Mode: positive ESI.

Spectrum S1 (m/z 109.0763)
54.0345 1 C3H4N+ (loss of C3H5N)
56.0501 1 C3H6N+ (loss of C3H3N)
68.0501 4 C4H6N+ (loss of C2H3N)
70.9187 1
80.0501 1 C5H6N+ (loss of CH3N)
82.0657 6 C5H8N+ (loss of HCN)
109.0764 100 C6H9N2+ (precursor)
Interpretation: The ion is C6H9N2+. (p = 1.00). It comes off at 78 s. CE 57.

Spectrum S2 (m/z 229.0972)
68.9976 5 C3HO2+ (loss of C10H12N2)
69.0452 14
79.0547 3 C6H7+ (loss of C7H6N2O2)
89.0391 2 C7H5+ (loss of C6H8N2O2)
91.0546 6 C7H7+ benzyl/tropylium
105.0703 4 C8H9+ (loss of C5H4N2O2)
115.0544 56 C9H7+ (loss of C4H6N2O2)
133.0650 2 C9H9O+ (loss of C4H4N2O)
161.0597 100 C10H9O2+ (loss of C3H4N2)
229.0971 35 C13H13N2O2+ (precursor)
Interpretation: Neutral formula C13H12N2O2 ([M+H]+); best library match Ozagrel, SMILES O=C(O)C=Cc1ccc(Cn2ccnc2)cc1. Belongs to Cinnamic acids and derivatives. It comes off at 79 s. CE 57.

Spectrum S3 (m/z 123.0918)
54.0343 1 C3H4N+ (loss of C4H7N)
55.0548 3 C4H7+ (loss of C3H4N2)
56.0499 1 C3H6N+ (loss of C4H5N)
67.0422 1
68.0500 1 C4H6N+ (loss of C3H5N)
80.0499 2 C5H6N+ (loss of C2H5N)
81.0451 1 C4H5N2+ (loss of C3H6)
81.0577 1
82.0531 1
82.0655 2 C5H8N+ (loss of C2H3N)
95.0608 12 C5H7N2+ (loss of C2H4)
96.0811 1 C6H10N+ (loss of HCN)
107.0606 1 C6H7N2+ (loss of CH4)
108.0685 8 C6H8N2+•
123.0918 100 C7H11N2+ (precursor)
Interpretation: The ion is C7H11N2+. Class: Diazines. (p = 1.00). It comes off at 79 s. CE 57.

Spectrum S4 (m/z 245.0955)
58.0658 3
70.0656 29 C4H8N+ (loss of C6H9NO3S)
82.0656 3
84.0449 4 C4H6NO+ (loss of C6H11NO2S)
86.0605 5 C4H8NO+ (loss of C6H9NO2S)
86.0967 2
98.0604 2
100.0760 16 C5H10NO+ (loss of C5H7NO2S)
125.0712 20 C6H9N2O+ (loss of C4H8O2S)
128.1071 5 C7H14NO+ (loss of C3H3NO2S)
142.1226 3
153.1019 3
181.0972 100 C9H13N2O2+ (loss of CH4OS)
245.0955 14 C10H17N2O3S+ (precursor)
Interpretation: Likely formula C10H16N2O3S ([M+H]+, ion C10H17N2O3S+). (p = 0.95). It comes off at 79 s. CE 57.
Candidates for C10H16N2O3S [M+H]+, with the chance of each: Cyclo(L-Pro-OMet), C[S+]([O-])CCC1NC(=O)C2CCCN2C1=O (0.49) | something else (0.51)

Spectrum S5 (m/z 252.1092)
117.0549 5
119.0354 7 C5H3N4+ (loss of C5H11NO3)
136.0619 100 C5H6N5+ (loss of C5H8O3)
137.0460 4 C5H5N4O+ (loss of C5H9NO2)
252.1084 10 C10H14N5O3+ (precursor)
Interpretation: Deoxyadenosine, C10H13N5O3, [M+H]+, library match (level 2). SMILES Nc1ncnc2c1ncn2C1CC(O)C(CO)O1 The spectrum does not separate it from 5'-deoxyadenosine (CC1OC(n2cnc3c(N)ncnc32)C(O)C1O). Compound class: Nucleosides, nucleotides, and analogues / Purine nucleosides. It comes off at 79 s. CE 57.

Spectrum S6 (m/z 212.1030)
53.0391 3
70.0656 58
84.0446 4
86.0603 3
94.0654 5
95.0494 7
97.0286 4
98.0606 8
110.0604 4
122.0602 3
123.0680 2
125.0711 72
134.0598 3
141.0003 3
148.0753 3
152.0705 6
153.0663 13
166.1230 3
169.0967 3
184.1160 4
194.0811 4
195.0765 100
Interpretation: Unknown. It comes off at 79 s. CE 57.

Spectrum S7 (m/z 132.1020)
69.0705 9 C5H9+ (loss of CH5NO2)
86.0969 100 C5H12N+ (loss of CH2O2)
90.0553 4
Interpretation: The ion is C6H14NO2+. Class: Carboxylic acids and derivatives. (p = 1.00). It comes off at 80 s. CE 57.

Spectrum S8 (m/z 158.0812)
50.0157 5
51.0235 11 C4H3+ (loss of C3H9NO3)
53.0392 29 C4H5+ (loss of C3H7NO3)
56.0501 14 C3H6N+ (loss of C4H6O3)
57.0704 2
70.0656 4 C4H8N+ (loss of C3H4O3)
77.0390 14 C6H5+ (loss of CH7NO3)
84.0448 55 C4H6NO+ (loss of C3H6O2)
84.0812 3
86.0967 6 C5H12N+ (loss of C2O3)
95.0495 100 C6H7O+ (loss of CH5NO2)
98.0604 3
98.0968 21
102.0552 3
102.0917 8 C5H12NO+ (loss of C2O2)
105.0450 36
112.0759 62 C6H10NO+ (loss of CH2O2)
112.1122 11
130.0502 2
130.0866 4 C6H12NO2+ (loss of CO)
141.0005 30
158.0814 77 C7H12NO3+ (precursor)
Interpretation: The ion is C7H12NO3+. (p = 1.00). It comes off at 80 s. CE 57.

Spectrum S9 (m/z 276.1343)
56.0501 5 C3H6N+
84.0448 40 C4H6NO+ (loss of C10H12N2O2)
91.0546 10 C7H7+ (loss of C7H11N3O3)
93.0701 3
103.0545 22 C8H7+ (loss of C6H11N3O3)
120.0810 100 C8H10N+ (loss of C6H8N2O3)
186.0911 6 C12H12NO+ (loss of C2H6N2O2)
231.1129 33 C13H15N2O2+ (loss of CH3NO)
259.1078 81 C14H15N2O3+ (loss of NH3)
276.1326 6 C14H18N3O3+ (precursor)
Interpretation: The ion is C14H18N3O3+. Class: Carboxylic acids and derivatives. (p = 1.00). It comes off at 80 s. CE 57.
Candidates for C14H17N3O3 [M+H]+, with the chance of each: Cyclo(S-Phe-S-Gln), NC(=O)CCC1NC(=O)C(Cc2ccccc2)NC1=O (0.30) | something else (0.70)

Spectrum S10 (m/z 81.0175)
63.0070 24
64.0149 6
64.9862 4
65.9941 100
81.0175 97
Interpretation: Not annotated. It comes off at 81 s. CE 57.

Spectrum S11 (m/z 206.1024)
56.0501 22 C3H6N+ (loss of C5H10O5)
57.0580 3
72.0811 6
73.0528 3
74.0606 3 C3H8NO+ (loss of C5H8O4)
80.0501 3
82.0656 24 C5H8N+ (loss of C3H8O5)
84.0449 2 C4H6NO+ (loss of C4H10O4)
84.0813 4 C5H10N+ (loss of C3H6O5)
100.0760 100 C5H10NO+ (loss of C3H6O4)
102.0553 21 C4H8NO2+ (loss of C4H8O3)
114.0914 4
128.0705 5 C6H10NO2+ (loss of C2H6O3)
142.0861 9 C7H12NO2+ (loss of CH2O2 + H2O)
146.0813 39 C6H12NO3+ (loss of C2H4O2)
160.0969 51 C7H14NO3+ (loss of CH2O2)
170.0814 4
178.0610 5
188.0919 9 C8H14NO4+ (loss of H2O)
206.1024 23 C8H16NO5+ (precursor)
Interpretation: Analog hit: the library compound | CC(=O)OC(C)C(NC(C)C(O)O)C(=O)O | [M+H]+ | delta -30.0106 | -CH2O. Ion C8H16NO5+, neutral C8H15NO5. The scaffold is a hypothesis. It comes off at 81 s. CE 57.

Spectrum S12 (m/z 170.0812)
53.0391 2 C4H5+ (loss of C4H7NO3)
61.0290 4
65.0393 2 C5H5+ (loss of C3H7NO3)
67.0423 2
79.0547 4 C6H7+ (loss of C2H5NO3)
80.0499 17 C5H6N+ (loss of C3H6O3)
81.0577 5
82.0655 3 C5H8N+ (loss of C3H4O3)
95.0495 3 C6H7O+ (loss of C2H5NO2)
96.0446 3 C5H6NO+ (loss of C3H6O2)
98.0972 2
106.0654 4 C7H8N+ (loss of CH2O2 + H2O)
108.0447 13
109.0525 18 C6H7NO+•
110.0603 16 C6H8NO+ (loss of C2H4O2)
122.0600 3
124.0759 2 C7H10NO+ (loss of CH2O2)
133.0526 2
134.0602 34 C8H8NO+ (loss of 2 H2O)
138.1025 2
152.0707 56 C8H10NO2+ (loss of H2O)
170.0812 100 C8H12NO3+ (precursor)
Interpretation: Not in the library, but it fragments like Ginkgotoxin (COCc1c(CO)cnc(C)c1O) offset by -14.0157 = -CH2. Formula C8H11NO3, [M+H]+. Probably one CH2 fewer (demethylated form or lower homolog); the site is not known. The formula is firmer than the structure. It comes off at 81 s. CE 57.

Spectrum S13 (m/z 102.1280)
56.0501 10
58.0657 7 C3H8N+ (loss of C3H8)
60.0813 40 C3H10N+ (loss of C3H6)
72.0812 1
74.0605 2
74.0971 7 C4H12N+ (loss of C2H4)
78.9308 1
102.1281 100 C6H16N+ (precursor)
Interpretation: The ion is C6H16N+. Class: Organonitrogen compounds. (p = 1.00). It comes off at 82 s. CE 57.

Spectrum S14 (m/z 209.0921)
56.0499 4
70.0657 89 C4H8N+ (loss of C6H5NO3)
79.0547 3
84.0448 35 C4H6NO+ (loss of C6H7NO2)
91.0548 4
93.0701 4
95.0495 6 C6H7O+ (loss of C4H6N2O2)
103.0545 27 C8H7+ (loss of C2H6N2O3)
105.0448 3
120.0810 100 C8H10N+ (loss of C2H3NO3)
125.0709 4 C6H9N2O+ (loss of C4H4O2)
154.0648 3
163.0867 4 C9H11N2O+ (loss of CH2O2)
166.0863 23 C9H12NO2+ (loss of HNCO)
181.0781 2
181.0966 19
199.0869 4
209.0919 15 C10H13N2O3+ (precursor)
Interpretation: The ion is C10H13N2O3+. Class: Carboxylic acids and derivatives. (p = 0.99). It comes off at 82 s. CE 57.

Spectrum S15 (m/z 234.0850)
54.8943 1
56.0500 1 C3H6N+ (loss of C6H7N2NaO3)
100.0425 1
114.0663 13 C4H8N3O+ (loss of C5H5NaO2)
131.0597 1 C8H7N2+ (loss of CH6NNaO3)
217.1068 2
234.0842 100 C9H13N3NaO3+ (precursor)
Interpretation: Likely formula C9H13N3O3 ([M+Na]+, ion C9H13N3NaO3+). Class: Carboxylic acids and derivatives. This ion alone may not settle the call. (p = 0.91). It comes off at 83 s. CE 57.

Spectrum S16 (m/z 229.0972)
68.9976 5 C3HO2+ (loss of C10H12N2)
69.0453 18
79.0547 3 C6H7+ (loss of C7H6N2O2)
89.0388 2 C7H5+ (loss of C6H8N2O2)
91.0547 6 C7H7+ benzyl/tropylium
105.0702 5 C8H9+ (loss of C5H4N2O2)
115.0545 57 C9H7+ (loss of C4H6N2O2)
119.0493 2 C8H7O+ (loss of C5H6N2O)
133.0655 3 C9H9O+ (loss of C4H4N2O)
161.0598 100 C10H9O2+ (loss of C3H4N2)
229.0972 37 C13H13N2O2+ (precursor)
Interpretation: Neutral formula C13H12N2O2 ([M+H]+); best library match Ozagrel, SMILES O=C(O)C=Cc1ccc(Cn2ccnc2)cc1. Belongs to Cinnamic acids and derivatives. It comes off at 83 s. CE 57.

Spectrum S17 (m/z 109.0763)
54.0345 2
68.0500 1
81.0452 64 C4H5N2+ (loss of C2H4)
82.0658 2
109.0763 100 C6H9N2+ (precursor)
Interpretation: The ion is C6H9N2+. (p = 1.00). It comes off at 83 s. CE 57.

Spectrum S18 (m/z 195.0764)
70.0656 42 C4H8N+ (loss of C5H3NO3)
125.0711 100 C6H9N2O+ (loss of C3H2O2)
153.0659 18 C7H9N2O2+ (loss of C2H2O)
195.0763 18 C9H11N2O3+ (precursor)
Interpretation: The ion is C9H11N2O3+. (p = 1.00). It comes off at 83 s. CE 57.

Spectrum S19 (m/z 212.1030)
70.0656 62 C4H8N+ (loss of C5H6N2O3)
98.0603 3
125.0711 100 C6H9N2O+ (loss of C3H5NO2)
153.0659 24 C7H9N2O2+ (loss of C2H5NO)
195.0765 88 C9H11N2O3+ (loss of NH3)
212.1032 23 C9H14N3O3+ (precursor)
Interpretation: The ion is C9H14N3O3+. Class: Carboxylic acids and derivatives. Possibly formed in the source. (p = 1.00). It comes off at 84 s. CE 57.

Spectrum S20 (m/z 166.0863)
79.0546 3
83.0608 10
91.0548 4
93.0703 3
95.0496 5 C6H7O+ (loss of C3H5NO)
103.0546 25 C8H7+ (loss of CH5NO2)
120.0810 100 C8H10N+ phenylalanine immonium
124.0871 80
125.0712 3
166.0865 2 C9H12NO2+ (precursor)
Interpretation: [M+H]+ of C9H11NO2: Phenylalanine, NC(Cc1ccccc1)C(=O)O. Class: Carboxylic acids and derivatives. (p = 0.93). It comes off at 84 s. CE 57.
Candidates for C9H11NO2 [M+H]+, with the chance of each: Phenylalanine, NC(Cc1ccccc1)C(=O)O (0.93) | something else (0.07)

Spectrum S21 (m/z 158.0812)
51.0235 2
53.0392 6 C4H5+ (loss of C3H7NO3)
56.0501 12 C3H6N+ (loss of C4H6O3)
70.0656 5 C4H8N+ (loss of C3H4O3)
77.0391 2
84.0448 71 C4H6NO+ (loss of C3H6O2)
84.0812 2
95.0495 19 C6H7O+ (loss of CH5NO2)
105.0450 7
112.0759 83 C6H10NO+ (loss of CH2O2)
112.1119 2
130.0499 3
130.0863 5 C6H12NO2+ (loss of CO)
141.0004 7
158.0812 100 C7H12NO3+ (precursor)
Interpretation: The ion is C7H12NO3+. (p = 1.00). It comes off at 84 s. CE 57.

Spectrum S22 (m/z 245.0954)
56.0500 2
58.0656 6 C3H8N+ (loss of C7H9NO3S)
70.0656 45 C4H8N+ (loss of C6H9NO3S)
82.0656 2
84.0450 8 C4H6NO+ (loss of C6H11NO2S)
86.0605 8 C4H8NO+ (loss of C6H9NO2S)
86.0967 5 C5H12N+ (loss of C5H5NO3S)
91.0546 3
100.0760 4
125.0711 48 C6H9N2O+ (loss of C4H8O2S)
128.1072 9 C7H14NO+ (loss of C3H3NO2S)
142.1227 3
153.0660 6 C7H9N2O2+ (loss of C3H8OS)
153.1023 9 C8H13N2O+ (loss of C2H4O2S)
181.0972 100 C9H13N2O2+ (loss of CH4OS)
227.0842 7
245.0957 34 C10H17N2O3S+ (precursor)
Interpretation: Likely formula C10H16N2O3S ([M+H]+, ion C10H17N2O3S+). (p = 0.97). It comes off at 84 s. CE 57.
Candidates for C10H16N2O3S [M+H]+, with the chance of each: Cyclo(L-Pro-OMet), C[S+]([O-])CCC1NC(=O)C2CCCN2C1=O (0.49) | something else (0.51)

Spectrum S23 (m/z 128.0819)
50.0802 4
50.9162 4
55.0548 10 C4H7+ (loss of CH3N3O)
57.0453 40 C2H5N2+ (loss of C3H5NO)
58.0656 5 C3H8N+ (loss of C2H2N2O)
72.0450 6 C3H6NO+ (loss of C2H4N2)
82.0655 20
100.0870 21 C4H10N3+ (loss of CO)
109.1345 4
128.0818 100 C5H10N3O+ (precursor)
Interpretation: The ion is C5H10N3O+. (p = 1.00). It comes off at 85 s. CE 57.
Candidates for C5H9N3O [M+H]+, with the chance of each: 2-imino-1,5-dimethylimidazolidin-4-one, CC1C(=O)NC(=N)N1C (0.08) | 2-imino-1,3-dimethylimidazolidin-4-one, CN1CC(=O)N(C)C1=N (0.06) | 5-methyl-2-methyliminoimidazolidin-4-one, CN=C1NC(=O)C(C)N1 (0.05) | something else (0.81)

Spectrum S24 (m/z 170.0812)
53.0391 2 C4H5+ (loss of C4H7NO3)
58.0657 2
61.0290 3
65.0389 2 C5H5+ (loss of C3H7NO3)
67.0421 2
70.0655 2
79.0545 3 C6H7+ (loss of C2H5NO3)
80.0500 15 C5H6N+ (loss of C3H6O3)
81.0577 4
82.0656 3 C5H8N+ (loss of C3H4O3)
95.0494 3 C6H7O+ (loss of C2H5NO2)
96.0446 3 C5H6NO+ (loss of C3H6O2)
100.0759 2
106.0654 4 C7H8N+ (loss of CH2O2 + H2O)
108.0448 12
109.0526 20 C6H7NO+•
110.0603 16 C6H8NO+ (loss of C2H4O2)
122.0602 4
124.0756 2 C7H10NO+ (loss of CH2O2)
134.0602 31 C8H8NO+ (loss of 2 H2O)
152.0706 55 C8H10NO2+ (loss of H2O)
170.0811 100 C8H12NO3+ (precursor)
Interpretation: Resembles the [M+H]+ spectrum of Ginkgotoxin (COCc1c(CO)cnc(C)c1O, m/z 184.0968); the precursor differs by -CH2. That gives C8H11NO3 ([M+H]+). Likely change: one CH2 fewer (demethylated form or lower homolog). Treat the relationship as a lead only. It comes off at 85 s. CE 57.

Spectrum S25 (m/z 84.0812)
56.0500 18 C3H6N+ (loss of C2H4)
67.0547 3 C5H7+ (loss of NH3)
82.0652 2
84.0812 100 C5H10N+ (precursor)
Interpretation: The ion is C5H10N+. (p = 1.00). It comes off at 86 s. CE 57.
Candidates, with the chance of each: 1,2,3,6-Tetrahydropyridine, C1=CCNCC1 as [M+H]+ (0.23) | Pentanenitrile, CCCCC#N as [M+H]+ (0.07) | Prolinol, OCC1CCCN1 as [M+H-H2O]+ (0.03) | something else (0.67)

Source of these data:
MS platform: Thermo Q Exactive HF hybrid Orbitrap
Sample: medium: Brain Heart Infusion; treatment: Ozagrelhydrochloride; dose: 20 µM; run type: medium control; material: bacterial growth medium; chromatography: HILIC; ACQUITY UPLC BEH Amide (150 x 2.1mm,1.7um)
Dataset: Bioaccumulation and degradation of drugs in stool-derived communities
